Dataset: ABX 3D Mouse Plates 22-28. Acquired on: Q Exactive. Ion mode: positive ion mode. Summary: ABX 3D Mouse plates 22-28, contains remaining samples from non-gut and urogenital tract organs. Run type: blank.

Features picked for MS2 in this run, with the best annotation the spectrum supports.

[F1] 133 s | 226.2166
strong (>30%): 226.217 [precursor]
medium (5-30%): 100.076 [C5H10NO+] 83.086 [C6H11+] 57.070 [C4H9+] 69.070 [C5H9+] 81.070 [C6H9+] 184.206 [C12H26N+] 180.175 [C12H22N+] 220.884 107.086 [C8H11+] 111.117 [C8H15+] 95.086 [C7H11+] 127.067 161.968
weak (<5%): 83.893 79.054 [C6H7+]
Annotation?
The ion is C14H28NO+.

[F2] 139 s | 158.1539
strong (>30%): 158.154 [precursor] 102.091 [C5H12NO+]
medium (5-30%): 117.959 57.070 [C4H9+]
weak (<5%): 76.933 135.970 103.095
Identity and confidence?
C9H20NO+; most likely C9H19NO as [M+H]+. No structure assigned.

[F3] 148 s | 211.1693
strong (>30%): 97.065 [C6H9O+] 128.951 119.957 211.170 [precursor] 57.070 [C4H9+] 146.961 155.107 [C9H15O2+] 85.029 [C4H5O2+]
medium (5-30%): 99.044 [C5H7O2+] 59.050 [C3H7O+] 137.968 137.096 [C9H13O+] 115.112 [C7H15O+] 71.086 [C5H11+] 97.101 [C7H13+] 95.086 [C7H11+] 123.080 [C8H11O+] 98.984 113.964 81.070 [C6H9+]
weak (<5%): 193.159 [C13H21O+] 141.091 [C8H13O2+] 152.006 129.935 111.080 [C7H11O+] 109.101 [C8H13+] 69.070 67.055 55.019 73.070 159.887 71.083
What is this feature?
C13H23O2+; most likely C13H22O2 as [M+H]+. No structure assigned.

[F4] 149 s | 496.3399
strong (>30%): 184.074 [C5H15NO4P+] 104.107 [C5H14NO+]
medium (5-30%): 86.097 [C5H12N+] 125.000 [C2H6O4P+]
weak (<5%): 496.340 [precursor]
Which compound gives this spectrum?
LPC 16:0, C24H50NO7P, [M+H]+; lysophosphatidylcholine by its class-specific fragments. The spectrum gives chain length, not branching or attachment site.

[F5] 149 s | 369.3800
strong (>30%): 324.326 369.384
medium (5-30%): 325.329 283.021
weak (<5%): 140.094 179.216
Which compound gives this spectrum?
Unassigned.
